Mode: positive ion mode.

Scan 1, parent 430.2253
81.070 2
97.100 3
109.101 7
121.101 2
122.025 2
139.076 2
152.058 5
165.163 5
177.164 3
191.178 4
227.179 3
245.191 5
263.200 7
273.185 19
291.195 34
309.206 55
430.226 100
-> Ion formula C21H36NO6S+; adduct and structure open. Likely class: Carboxylic acids and derivatives. Estimated probability 0.96. Retention 301 s.
Peaks: 81.070 C6H9+ | 97.100 C7H13+ | 109.101 C8H13+ | 121.101 C9H13+ | 139.076 C8H11O2+ | 165.163 C12H21+ | 177.164 C13H21+ | 227.179 C17H23+ | 263.200 C17H27O2+ | 273.185 C18H25O2+ | 291.195 C18H27O3+ | 309.206 C18H29O4+ | 430.226 precursor

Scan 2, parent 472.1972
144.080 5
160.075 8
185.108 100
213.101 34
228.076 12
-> Ion formula C26H26N5O4+; adduct and structure open. Estimated probability 0.98. Retention 295 s.
Peaks: 144.080 C10H10N+ | 160.075 C10H10NO+ | 185.108 C12H13N2+ | 213.101 C13H13N2O+ | 228.076 C12H10N3O2+

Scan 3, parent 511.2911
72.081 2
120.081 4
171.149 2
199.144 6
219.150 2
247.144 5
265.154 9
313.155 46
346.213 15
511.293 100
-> Ion C28H39N4O5+, likely [M+H]+ of C28H38N4O5; structure open. Likely class: Polypeptides. Estimated probability 0.98. Retention 300 s.
Candidates for C28H38N4O5 [M+H]+, with the chance of each: CC(C)C(N)C(=O)NC(C(=O)NC(Cc1ccccc1)C(=O)NC(Cc1ccccc1)C(=O)O)C(C)C (in silico), p=0.20 | Bilaid A, CC(C)C(NC(=O)C(N)Cc1ccccc1)C(=O)NC(C(=O)NC(Cc1ccccc1)C(=O)O)C(C)C, p=0.03 | something else, p=0.77
Peaks: 72.081 C4H10N+ | 120.081 C8H10N+ | 171.149 C9H19N2O+ | 199.144 C10H19N2O2+ | 219.150 C13H19N2O+ | 247.144 C14H19N2O2+ | 265.154 C14H21N2O3+ | 313.155 C18H21N2O3+ | 346.213 C19H28N3O3+ | 511.293 precursor

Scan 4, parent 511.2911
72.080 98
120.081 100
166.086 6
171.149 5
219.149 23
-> Ion formula C28H39N4O5+; adduct and structure open. Estimated probability 1.00. Retention 296 s.
Peaks: 72.080 C4H10N+ | 120.081 C8H10N+ | 166.086 C9H12NO2+ | 171.149 C9H19N2O+ | 219.149 C13H19N2O+

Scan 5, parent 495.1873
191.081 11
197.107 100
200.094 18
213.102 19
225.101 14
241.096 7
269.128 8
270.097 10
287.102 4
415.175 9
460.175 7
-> Ion C25H27N4O7+, likely [M+H]+ of C25H26N4O7; structure open. Likely class: Carboxylic acids and derivatives. Estimated probability 0.95. Retention 296 s.
Candidates for C25H26N4O7 [M+H]+, with the chance of each: CC(O)c1nc2ccccc2c(=O)n1C(CC1(O)c2ccccc2N2C(=O)C(C)(C)N(O)C21)C(=O)O (in silico), p=0.19 | something else, p=0.81
Peaks: 191.081 C10H11N2O2+ | 197.107 C13H13N2+ | 200.094 C12H12N2O+• | 213.102 C13H13N2O+ | 241.096 C14H13N2O2+ | 269.128 C16H17N2O2+ | 270.097 C12H16NO6+ | 287.102 C15H15N2O4+

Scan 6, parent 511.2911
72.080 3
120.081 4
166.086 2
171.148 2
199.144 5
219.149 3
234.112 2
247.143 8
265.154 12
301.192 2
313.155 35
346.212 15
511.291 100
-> Ion C28H39N4O5+, likely [M+H]+ of C28H38N4O5; structure open. Likely class: Polypeptides. Estimated probability 0.98. Retention 304 s.
Candidates for C28H38N4O5 [M+H]+, with the chance of each: CC(C)C(N)C(=O)NC(C(=O)NC(Cc1ccccc1)C(=O)NC(Cc1ccccc1)C(=O)O)C(C)C (in silico), p=0.20 | Bilaid A, CC(C)C(NC(=O)C(N)Cc1ccccc1)C(=O)NC(C(=O)NC(Cc1ccccc1)C(=O)O)C(C)C, p=0.03 | something else, p=0.77
Peaks: 72.080 C4H10N+ | 120.081 C8H10N+ | 166.086 C9H12NO2+ | 171.148 C9H19N2O+ | 199.144 C10H19N2O2+ | 219.149 C13H19N2O+ | 234.112 C13H16NO3+ | 247.143 C14H19N2O2+ | 265.154 C14H21N2O3+ | 301.192 C18H25N2O2+ | 313.155 C18H21N2O3+ | 346.212 C19H28N3O3+ | 511.291 precursor

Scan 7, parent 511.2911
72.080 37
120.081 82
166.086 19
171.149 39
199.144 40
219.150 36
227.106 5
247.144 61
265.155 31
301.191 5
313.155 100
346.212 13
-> Ion C28H39N4O5+, likely [M+H]+ of C28H38N4O5; structure open. Likely class: Polypeptides. Estimated probability 1.00. Retention 303 s.
Candidates for C28H38N4O5 [M+H]+, with the chance of each: CC(C)C(N)C(=O)NC(C(=O)NC(Cc1ccccc1)C(=O)NC(Cc1ccccc1)C(=O)O)C(C)C (in silico), p=0.20 | Bilaid A, CC(C)C(NC(=O)C(N)Cc1ccccc1)C(=O)NC(C(=O)NC(Cc1ccccc1)C(=O)O)C(C)C, p=0.03 | something else, p=0.77
Peaks: 72.080 C4H10N+ | 120.081 C8H10N+ | 166.086 C9H12NO2+ | 171.149 C9H19N2O+ | 199.144 C10H19N2O2+ | 219.150 C13H19N2O+ | 227.106 C15H15O2+ | 247.144 C14H19N2O2+ | 265.155 C14H21N2O3+ | 301.191 C18H25N2O2+ | 313.155 C18H21N2O3+ | 346.212 C19H28N3O3+

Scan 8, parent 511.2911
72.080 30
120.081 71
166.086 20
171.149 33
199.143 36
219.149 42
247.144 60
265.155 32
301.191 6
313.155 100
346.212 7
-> Ion C28H39N4O5+, likely [M+H]+ of C28H38N4O5; structure open. Likely class: Polypeptides. Estimated probability 1.00. Retention 304 s.
Candidates for C28H38N4O5 [M+H]+, with the chance of each: CC(C)C(N)C(=O)NC(C(=O)NC(Cc1ccccc1)C(=O)NC(Cc1ccccc1)C(=O)O)C(C)C (in silico), p=0.20 | Bilaid A, CC(C)C(NC(=O)C(N)Cc1ccccc1)C(=O)NC(C(=O)NC(Cc1ccccc1)C(=O)O)C(C)C, p=0.03 | something else, p=0.77
Peaks: 72.080 C4H10N+ | 120.081 C8H10N+ | 166.086 C9H12NO2+ | 171.149 C9H19N2O+ | 199.143 C10H19N2O2+ | 219.149 C13H19N2O+ | 247.144 C14H19N2O2+ | 265.155 C14H21N2O3+ | 301.191 C18H25N2O2+ | 313.155 C18H21N2O3+ | 346.212 C19H28N3O3+

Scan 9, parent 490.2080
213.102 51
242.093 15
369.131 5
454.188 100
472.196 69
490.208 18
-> Ion C26H28N5O5+, likely [M+H]+ of C26H27N5O5; structure open. Estimated probability 0.93. Retention 302 s.
Candidates for C26H27N5O5 [M+H]+, with the chance of each: COC1(C)N=C(O)C(CC2(O)c3ccccc3N3C(=O)C(C)(C)NC32)n2c1nc1ccccc1c2=O (in silico), p=0.13 | CC(C)C1NC2N(C1=O)c1ccccc1C2(O)CC1C(=O)NC(C)(O)c2nc3ccccc3c(=O)n21, p=0.05 | something else, p=0.82
Peaks: 213.102 C13H13N2O+ | 454.188 C26H24N5O3+ (2 H2O lost) | 472.196 C26H26N5O4+ (H2O lost) | 490.208 precursor

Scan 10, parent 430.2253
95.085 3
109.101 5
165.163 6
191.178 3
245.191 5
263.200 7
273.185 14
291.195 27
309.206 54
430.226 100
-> Ion formula C21H36NO6S+; adduct and structure open. Likely class: Carboxylic acids and derivatives. Estimated probability 0.96. Retention 299 s.
Peaks: 95.085 C7H11+ | 109.101 C8H13+ | 165.163 C12H21+ | 245.191 C17H25O+ | 263.200 C17H27O2+ | 273.185 C18H25O2+ | 291.195 C18H27O3+ | 309.206 C18H29O4+ | 430.226 precursor

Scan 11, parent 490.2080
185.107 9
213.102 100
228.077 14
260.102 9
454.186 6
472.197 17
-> Ion C26H28N5O5+, likely [M+H]+ of C26H27N5O5; structure open. Estimated probability 0.96. Retention 296 s.
Peaks: 185.107 C12H13N2+ | 213.102 C13H13N2O+ | 228.077 C12H10N3O2+ | 260.102 C13H14N3O3+ | 454.186 C26H24N5O3+ (2 H2O lost) | 472.197 C26H26N5O4+ (H2O lost)

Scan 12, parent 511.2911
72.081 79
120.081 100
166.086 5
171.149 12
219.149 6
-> Ion formula C28H39N4O5+; adduct and structure open. Likely class: Polypeptides. Estimated probability 1.00. Retention 300 s.
Peaks: 72.081 C4H10N+ | 120.081 C8H10N+ | 166.086 C9H12NO2+ | 171.149 C9H19N2O+ | 219.149 C13H19N2O+

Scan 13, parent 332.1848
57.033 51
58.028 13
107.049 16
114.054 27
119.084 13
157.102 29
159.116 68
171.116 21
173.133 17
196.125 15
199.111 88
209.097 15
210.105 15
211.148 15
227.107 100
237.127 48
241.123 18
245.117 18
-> Ion formula C19H26NO4+; adduct and structure open. Estimated probability 0.92. Retention 298 s.
Peaks: 57.033 C3H5O+ | 58.028 C2H4NO+ | 107.049 C7H7O+ | 114.054 C5H8NO2+ | 157.102 C12H13+ | 159.116 C12H15+ | 171.116 C13H15+ | 173.133 C13H17+ | 196.125 C15H16+• | 199.111 C14H15O+ | 210.105 C15H14O+• | 211.148 C16H19+ | 227.107 C15H15O2+ | 237.127 C17H17O+ (C2H9NO3 lost) | 241.123 C16H17O2+ (C3H9NO2 lost) | 245.117 C15H17O3+ (C4H9NO lost)

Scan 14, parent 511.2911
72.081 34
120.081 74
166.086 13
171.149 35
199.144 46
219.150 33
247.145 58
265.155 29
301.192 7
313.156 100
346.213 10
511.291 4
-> Ion C28H39N4O5+, likely [M+H]+ of C28H38N4O5; structure open. Likely class: Polypeptides. Estimated probability 1.00. Retention 299 s.
Candidates for C28H38N4O5 [M+H]+, with the chance of each: CC(C)C(N)C(=O)NC(C(=O)NC(Cc1ccccc1)C(=O)NC(Cc1ccccc1)C(=O)O)C(C)C (in silico), p=0.20 | Bilaid A, CC(C)C(NC(=O)C(N)Cc1ccccc1)C(=O)NC(C(=O)NC(Cc1ccccc1)C(=O)O)C(C)C, p=0.03 | something else, p=0.77
Peaks: 72.081 C4H10N+ | 120.081 C8H10N+ | 166.086 C9H12NO2+ | 171.149 C9H19N2O+ | 199.144 C10H19N2O2+ | 219.150 C13H19N2O+ | 247.145 C14H19N2O2+ | 265.155 C14H21N2O3+ | 301.192 C18H25N2O2+ | 313.156 C18H21N2O3+ | 346.213 C19H28N3O3+ | 511.291 precursor

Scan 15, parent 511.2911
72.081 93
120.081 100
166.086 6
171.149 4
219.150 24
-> Ion formula C28H39N4O5+; adduct and structure open. Likely class: Polypeptides. Estimated probability 1.00. Retention 297 s.
Peaks: 72.081 C4H10N+ | 120.081 C8H10N+ | 166.086 C9H12NO2+ | 171.149 C9H19N2O+ | 219.150 C13H19N2O+

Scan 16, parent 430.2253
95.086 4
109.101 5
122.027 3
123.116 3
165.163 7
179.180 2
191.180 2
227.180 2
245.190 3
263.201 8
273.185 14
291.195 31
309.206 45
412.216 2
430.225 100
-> Ion formula C21H36NO6S+; adduct and structure open. Likely class: Carboxylic acids and derivatives. Estimated probability 0.96. Retention 297 s.
Peaks: 95.086 C7H11+ | 109.101 C8H13+ | 122.027 C3H8NO2S+ | 123.116 C9H15+ | 165.163 C12H21+ | 179.180 C13H23+ | 191.180 C14H23+ | 227.180 C17H23+ | 245.190 C17H25O+ | 263.201 C17H27O2+ | 273.185 C18H25O2+ | 291.195 C18H27O3+ | 309.206 C18H29O4+ | 412.216 C21H34NO5S+ (H2O lost) | 430.225 precursor

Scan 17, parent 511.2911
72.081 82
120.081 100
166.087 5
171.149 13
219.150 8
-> Ion formula C28H39N4O5+; adduct and structure open. Likely class: Polypeptides. Estimated probability 1.00. Retention 299 s.
Peaks: 72.081 C4H10N+ | 120.081 C8H10N+ | 166.087 C9H12NO2+ | 171.149 C9H19N2O+ | 219.150 C13H19N2O+

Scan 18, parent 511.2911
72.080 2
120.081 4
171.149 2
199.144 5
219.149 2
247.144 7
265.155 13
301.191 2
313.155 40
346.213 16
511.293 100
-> Ion C28H39N4O5+, likely [M+H]+ of C28H38N4O5; structure open. Likely class: Polypeptides. Estimated probability 0.98. Retention 299 s.
Candidates for C28H38N4O5 [M+H]+, with the chance of each: CC(C)C(N)C(=O)NC(C(=O)NC(Cc1ccccc1)C(=O)NC(Cc1ccccc1)C(=O)O)C(C)C (in silico), p=0.20 | Bilaid A, CC(C)C(NC(=O)C(N)Cc1ccccc1)C(=O)NC(C(=O)NC(Cc1ccccc1)C(=O)O)C(C)C, p=0.03 | something else, p=0.77
Peaks: 72.080 C4H10N+ | 120.081 C8H10N+ | 171.149 C9H19N2O+ | 199.144 C10H19N2O2+ | 219.149 C13H19N2O+ | 247.144 C14H19N2O2+ | 265.155 C14H21N2O3+ | 301.191 C18H25N2O2+ | 313.155 C18H21N2O3+ | 346.213 C19H28N3O3+ | 511.293 precursor

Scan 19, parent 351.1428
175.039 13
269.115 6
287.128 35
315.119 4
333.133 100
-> Best formula C18H22O7 as [M+H]+; not identified further. Retention 303 s.
Peaks: 175.039 C10H7O3+ | 287.128 C17H19O4+ (CH2O2 + H2O lost) | 333.133 C18H21O6+ (H2O lost)

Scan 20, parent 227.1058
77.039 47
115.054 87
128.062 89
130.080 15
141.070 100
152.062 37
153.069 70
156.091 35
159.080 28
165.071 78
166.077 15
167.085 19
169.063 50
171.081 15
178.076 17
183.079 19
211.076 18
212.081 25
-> Ion formula C15H15O2+; adduct and structure open. May be an in-source fragment. Estimated probability 0.99. Retention 302 s.
Peaks: 77.039 C6H5+ | 115.054 C9H7+ | 128.062 C10H8+• | 141.070 C11H9+ (C4H6O2 lost) | 152.062 C12H8+• | 153.069 C12H9+ (C3H6O2 lost) | 159.080 C11H11O+ (C4H4O lost) | 166.077 C13H10+• | 167.085 C13H11+ (C2H4O2 lost) | 171.081 C12H11O+ (C3H4O lost) | 183.079 C13H11O+ (C2H4O lost) | 211.076 C14H11O2+ (CH4 lost)

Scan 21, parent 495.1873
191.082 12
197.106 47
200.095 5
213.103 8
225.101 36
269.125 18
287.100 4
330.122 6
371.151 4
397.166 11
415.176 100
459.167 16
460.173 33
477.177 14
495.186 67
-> Ion C25H27N4O7+, likely [M+H]+ of C25H26N4O7; structure open. Estimated probability 0.95. Retention 296 s.
Peaks: 191.082 C10H11N2O2+ | 225.101 C14H13N2O+ | 330.122 C20H16N3O2+ | 397.166 C24H21N4O2+ (CH6O5 lost) | 459.167 C25H23N4O5+ (2 H2O lost) | 460.173 C25H24N4O5+• | 477.177 C25H25N4O6+ (H2O lost) | 495.186 precursor

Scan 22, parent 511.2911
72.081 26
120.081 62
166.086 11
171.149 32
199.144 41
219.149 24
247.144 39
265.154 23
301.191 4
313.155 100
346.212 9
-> Ion C28H39N4O5+, likely [M+H]+ of C28H38N4O5; structure open. Likely class: Polypeptides. Estimated probability 1.00. Retention 300 s.
Candidates for C28H38N4O5 [M+H]+, with the chance of each: CC(C)C(N)C(=O)NC(C(=O)NC(Cc1ccccc1)C(=O)NC(Cc1ccccc1)C(=O)O)C(C)C (in silico), p=0.20 | Bilaid A, CC(C)C(NC(=O)C(N)Cc1ccccc1)C(=O)NC(C(=O)NC(Cc1ccccc1)C(=O)O)C(C)C, p=0.03 | something else, p=0.77
Peaks: 72.081 C4H10N+ | 120.081 C8H10N+ | 166.086 C9H12NO2+ | 171.149 C9H19N2O+ | 199.144 C10H19N2O2+ | 219.149 C13H19N2O+ | 247.144 C14H19N2O2+ | 265.154 C14H21N2O3+ | 301.191 C18H25N2O2+ | 313.155 C18H21N2O3+ | 346.212 C19H28N3O3+

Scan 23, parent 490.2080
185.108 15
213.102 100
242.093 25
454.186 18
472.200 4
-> Level 3: related to the [M+H]+ ion of Scequinadoline I, CC(C)C1(O)NC(=O)C(CC2(O)c3ccccc3N3C(=O)C(C)(C)NC32)n2c1nc1ccccc1c2=O, with -CH2 (-14.0157 Da). Formula C26H27N5O5, [M+H]+. Likely change: one CH2 fewer (demethylated form or lower homolog). Treat the relationship as a lead only. Retention 302 s.
Peaks: 185.108 C12H13N2+ | 213.102 C13H13N2O+ | 454.186 C26H24N5O3+ (2 H2O lost)

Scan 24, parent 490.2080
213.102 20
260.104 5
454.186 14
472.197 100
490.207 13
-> Ion C26H28N5O5+, likely [M+H]+ of C26H27N5O5; structure open. Likely class: Diazanaphthalenes. Estimated probability 0.95. Retention 297 s.
Candidates for C26H27N5O5 [M+H]+, with the chance of each: COC1(C)N=C(O)C(CC2(O)c3ccccc3N3C(=O)C(C)(C)NC32)n2c1nc1ccccc1c2=O (in silico), p=0.13 | CC(C)C1NC2N(C1=O)c1ccccc1C2(O)CC1C(=O)NC(C)(O)c2nc3ccccc3c(=O)n21, p=0.05 | something else, p=0.82
Peaks: 213.102 C13H13N2O+ | 260.104 C13H14N3O3+ | 454.186 C26H24N5O3+ (2 H2O lost) | 472.197 C26H26N5O4+ (H2O lost) | 490.207 precursor

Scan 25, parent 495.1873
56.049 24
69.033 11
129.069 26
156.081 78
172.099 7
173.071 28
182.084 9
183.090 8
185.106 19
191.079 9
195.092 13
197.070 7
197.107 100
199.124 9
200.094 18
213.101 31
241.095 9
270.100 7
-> Ion C25H27N4O7+, likely [M+H]+ of C25H26N4O7; structure open. Estimated probability 0.87. Retention 296 s.
Candidates for C25H26N4O7 [M+H]+, with the chance of each: CC(O)c1nc2ccccc2c(=O)n1C(CC1(O)c2ccccc2N2C(=O)C(C)(C)N(O)C21)C(=O)O (in silico), p=0.17 | something else, p=0.83
Peaks: 56.049 C3H6N+ | 69.033 C4H5O+ | 129.069 C10H9+ | 156.081 C11H10N+ | 173.071 C10H9N2O+ | 195.092 C13H11N2+ | 197.070 C12H9N2O+ | 197.107 C13H13N2+ | 199.124 C13H15N2+ | 200.094 C12H12N2O+• | 213.101 C13H13N2O+

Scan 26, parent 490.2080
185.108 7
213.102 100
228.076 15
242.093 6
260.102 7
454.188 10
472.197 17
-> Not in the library, but it fragments like Scequinadoline I (CC(C)C1(O)NC(=O)C(CC2(O)c3ccccc3N3C(=O)C(C)(C)NC32)n2c1nc1ccccc1c2=O) offset by -14.0157 = -CH2. So [M+H]+ of C26H27N5O5. The formula is firmer than the structure. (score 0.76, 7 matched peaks). Retention 297 s.
Peaks: 185.108 C12H13N2+ | 213.102 C13H13N2O+ | 242.093 C13H12N3O2+ | 260.102 C13H14N3O3+ | 454.188 C26H24N5O3+ (2 H2O lost) | 472.197 C26H26N5O4+ (H2O lost)

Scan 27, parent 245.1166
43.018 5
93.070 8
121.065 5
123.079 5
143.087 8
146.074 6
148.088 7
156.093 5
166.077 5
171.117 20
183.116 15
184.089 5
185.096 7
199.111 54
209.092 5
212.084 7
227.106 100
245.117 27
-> Ion formula C15H17O3+; adduct and structure open. Estimated probability 1.00. Retention 300 s.
Peaks: 43.018 C2H3O+ | 93.070 C7H9+ | 121.065 C8H9O+ | 123.079 C8H11O+ | 171.117 C13H15+ (C2H2O3 lost) | 183.116 C14H15+ (CH2O3 lost) | 185.096 C13H13O+ (C2H4O2 lost) | 199.111 C14H15O+ (CH2O2 lost) | 227.106 C15H15O2+ (H2O lost) | 245.117 precursor

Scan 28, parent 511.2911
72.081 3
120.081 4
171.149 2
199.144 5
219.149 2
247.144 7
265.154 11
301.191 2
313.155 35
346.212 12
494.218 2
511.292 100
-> Ion C28H39N4O5+, likely [M+H]+ of C28H38N4O5; structure open. Likely class: Polypeptides. Estimated probability 0.98. Retention 302 s.
Candidates for C28H38N4O5 [M+H]+, with the chance of each: CC(C)C(N)C(=O)NC(C(=O)NC(Cc1ccccc1)C(=O)NC(Cc1ccccc1)C(=O)O)C(C)C (in silico), p=0.20 | Bilaid A, CC(C)C(NC(=O)C(N)Cc1ccccc1)C(=O)NC(C(=O)NC(Cc1ccccc1)C(=O)O)C(C)C, p=0.03 | something else, p=0.77
Peaks: 72.081 C4H10N+ | 120.081 C8H10N+ | 171.149 C9H19N2O+ | 199.144 C10H19N2O2+ | 219.149 C13H19N2O+ | 247.144 C14H19N2O2+ | 265.154 C14H21N2O3+ | 301.191 C18H25N2O2+ | 313.155 C18H21N2O3+ | 346.212 C19H28N3O3+ | 511.292 precursor

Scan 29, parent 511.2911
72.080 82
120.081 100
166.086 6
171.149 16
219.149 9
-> Ion formula C28H39N4O5+; adduct and structure open. Estimated probability 1.00. Retention 304 s.
Peaks: 72.080 C4H10N+ | 120.081 C8H10N+ | 166.086 C9H12NO2+ | 171.149 C9H19N2O+ | 219.149 C13H19N2O+

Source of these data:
Sample origin: Penicillium atrosanguineum
Mass spectrometer: 6545 Q-TOF LC/MS
Preparation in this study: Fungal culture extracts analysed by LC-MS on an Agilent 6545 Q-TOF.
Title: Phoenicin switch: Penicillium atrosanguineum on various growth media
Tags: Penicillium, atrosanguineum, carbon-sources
